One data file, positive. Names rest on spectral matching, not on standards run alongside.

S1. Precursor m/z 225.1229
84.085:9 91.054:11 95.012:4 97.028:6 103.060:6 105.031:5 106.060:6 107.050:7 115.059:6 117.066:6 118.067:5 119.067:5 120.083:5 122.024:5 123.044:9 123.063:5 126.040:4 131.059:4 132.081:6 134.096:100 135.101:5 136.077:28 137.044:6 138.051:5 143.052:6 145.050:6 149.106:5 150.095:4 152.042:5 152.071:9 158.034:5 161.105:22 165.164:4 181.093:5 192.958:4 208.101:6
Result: Assigned ions: 136.077 C8H10NO+, 134.096 C9H12N+, 123.044 C7H7O2+, 91.054 C7H7+. The ion is C11H17N2O3+. (p = 0.98). RT 1.1 min.

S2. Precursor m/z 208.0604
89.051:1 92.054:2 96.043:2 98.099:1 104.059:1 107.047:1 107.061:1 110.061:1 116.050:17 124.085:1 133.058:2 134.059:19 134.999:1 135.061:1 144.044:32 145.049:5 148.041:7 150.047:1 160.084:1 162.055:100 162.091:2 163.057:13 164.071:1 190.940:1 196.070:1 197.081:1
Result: The ion is C10H10NO4+. This ion alone may not settle the call. (p = 0.98). RT 1.4 min.

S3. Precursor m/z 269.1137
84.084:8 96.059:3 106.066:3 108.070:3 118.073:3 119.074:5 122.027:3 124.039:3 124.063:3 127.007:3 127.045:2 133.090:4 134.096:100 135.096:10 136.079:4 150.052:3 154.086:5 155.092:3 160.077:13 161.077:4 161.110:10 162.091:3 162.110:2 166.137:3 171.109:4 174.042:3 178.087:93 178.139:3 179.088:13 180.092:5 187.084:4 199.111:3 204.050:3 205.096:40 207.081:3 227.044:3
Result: C12H17N2O5+; most likely C12H16N2O5 as [M+H]+. No structure assigned. Class: Carboxylic acids and derivatives. (p = 0.90). RT 1.6 min.
Structure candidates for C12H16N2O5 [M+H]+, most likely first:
- NC(CCCCn1c(C=O)ccc1C(=O)O)C(=O)O (in silico), p=0.19
- none of these, p=0.81

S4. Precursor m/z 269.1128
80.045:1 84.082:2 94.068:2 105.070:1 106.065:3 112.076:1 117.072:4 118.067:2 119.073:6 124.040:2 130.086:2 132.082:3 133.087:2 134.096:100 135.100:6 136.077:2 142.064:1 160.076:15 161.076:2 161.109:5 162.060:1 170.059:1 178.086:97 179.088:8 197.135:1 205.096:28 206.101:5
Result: Assigned ions: 178.086 C10H12NO2+, 134.096 C9H12N+. C12H17N2O5+; most likely C12H16N2O5 as [M+H]+. No structure assigned. (p = 0.93). RT 1.7 min.
Structure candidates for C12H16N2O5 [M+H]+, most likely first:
- NC(CCCCn1c(C=O)ccc1C(=O)O)C(=O)O (in silico), p=0.19
- none of these, p=0.81

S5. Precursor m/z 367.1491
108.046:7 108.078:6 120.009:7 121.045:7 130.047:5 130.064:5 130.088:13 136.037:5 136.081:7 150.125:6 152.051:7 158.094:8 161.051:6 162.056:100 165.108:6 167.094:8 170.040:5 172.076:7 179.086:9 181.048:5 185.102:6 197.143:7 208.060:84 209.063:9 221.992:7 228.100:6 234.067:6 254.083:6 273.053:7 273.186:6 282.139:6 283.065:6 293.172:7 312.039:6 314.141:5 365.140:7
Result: No confident match or formula. RT 2.1 min.

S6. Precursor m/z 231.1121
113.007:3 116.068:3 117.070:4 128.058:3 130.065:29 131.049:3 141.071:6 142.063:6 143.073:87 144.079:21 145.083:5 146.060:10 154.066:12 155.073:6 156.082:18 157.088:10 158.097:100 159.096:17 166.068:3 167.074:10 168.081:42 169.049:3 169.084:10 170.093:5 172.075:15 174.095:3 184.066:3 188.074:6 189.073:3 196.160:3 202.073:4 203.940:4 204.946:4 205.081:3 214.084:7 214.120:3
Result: Main product ions: 168.081 C12H10N+, 158.097 C11H12N+. Level 3: C13H14N2O2 | [M+H]+ | Tetrahydroharman-3-carboxylic acid or isomer | [nH]1c2c(c3ccccc13)CC(C(=O)O)NC2C. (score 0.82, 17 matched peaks). RT 2.2 min.

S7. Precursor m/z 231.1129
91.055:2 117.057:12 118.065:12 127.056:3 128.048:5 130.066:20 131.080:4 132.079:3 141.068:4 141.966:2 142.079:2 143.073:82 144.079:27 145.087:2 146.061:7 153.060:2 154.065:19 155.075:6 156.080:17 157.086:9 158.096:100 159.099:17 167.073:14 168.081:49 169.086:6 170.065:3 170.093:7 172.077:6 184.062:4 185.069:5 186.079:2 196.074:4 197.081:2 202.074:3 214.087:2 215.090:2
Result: Peaks explained: 168.081 C12H10N+, 158.096 C11H12N+, 156.080 C11H10N+, 154.065 C11H8N+, 130.066 C9H8N+, 118.065 C8H8N+. Neutral formula C13H14N2O2 ([M+H]+); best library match Tetrahydroharman-3-carboxylic acid, SMILES CC1NC(C(=O)O)Cc2c1[nH]c1ccccc21. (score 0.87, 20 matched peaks). RT 2.2 min.

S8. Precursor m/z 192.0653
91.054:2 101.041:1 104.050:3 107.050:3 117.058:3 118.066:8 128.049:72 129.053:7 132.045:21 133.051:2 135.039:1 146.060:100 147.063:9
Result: C10H9NO3, seen as [M+H]+. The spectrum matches (2-oxo-2,3-dihydro-1H-indol-3-yl)acetic acid, O=C(O)CC1C(O)=Nc2ccccc21 (MSI level 2). The isomer 2-oxo-1,2,3,4-tetrahydroquinoline-4-carboxylic acid (O=C1CC(C(=O)O)c2ccccc2N1) fits about as well. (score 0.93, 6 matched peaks). RT 2.4 min.

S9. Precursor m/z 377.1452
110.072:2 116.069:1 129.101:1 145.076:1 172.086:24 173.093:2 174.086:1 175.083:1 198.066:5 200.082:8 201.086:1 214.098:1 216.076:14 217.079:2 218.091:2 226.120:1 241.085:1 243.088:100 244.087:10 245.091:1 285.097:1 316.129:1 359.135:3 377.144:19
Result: Peaks explained: 243.088 C12H11N4O2+, 200.082 C11H10N3O+, 198.066 C11H8N3O+, 172.086 C10H10N3+. C17H20N4O6, [M+H]+: Riboflavin or an isomer (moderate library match). Cc1cc2nc3c(O)nc(=O)nc-3n(CC(O)C(O)C(O)CO)c2cc1C. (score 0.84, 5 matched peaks). RT 2.8 min.

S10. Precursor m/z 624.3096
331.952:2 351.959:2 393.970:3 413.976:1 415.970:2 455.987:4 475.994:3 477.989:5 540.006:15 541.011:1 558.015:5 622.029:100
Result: Not annotated. RT 2.9 min.

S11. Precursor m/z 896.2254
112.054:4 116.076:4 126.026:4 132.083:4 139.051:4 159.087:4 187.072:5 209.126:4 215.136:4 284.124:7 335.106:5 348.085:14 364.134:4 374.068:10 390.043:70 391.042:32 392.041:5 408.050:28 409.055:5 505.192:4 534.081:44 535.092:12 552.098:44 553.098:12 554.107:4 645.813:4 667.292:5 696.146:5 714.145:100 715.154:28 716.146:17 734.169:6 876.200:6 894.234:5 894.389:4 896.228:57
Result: Unknown. RT 3.5 min.

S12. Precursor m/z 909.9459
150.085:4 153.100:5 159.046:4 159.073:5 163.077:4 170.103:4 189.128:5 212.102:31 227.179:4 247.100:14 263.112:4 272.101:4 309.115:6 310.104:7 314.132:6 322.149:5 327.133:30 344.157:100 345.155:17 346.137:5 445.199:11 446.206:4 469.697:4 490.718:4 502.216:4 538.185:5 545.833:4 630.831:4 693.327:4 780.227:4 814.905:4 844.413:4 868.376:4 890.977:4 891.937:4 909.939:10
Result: No confident match or formula. RT 3.8 min.

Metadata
Species: Mus musculus
MS platform: impact
This injection: method: C18 RP-UHPLC, Bruker Maxis Impact, positive ESI; health: healthy; extract: methanol-water (1:1); material: caecum tissue
Title: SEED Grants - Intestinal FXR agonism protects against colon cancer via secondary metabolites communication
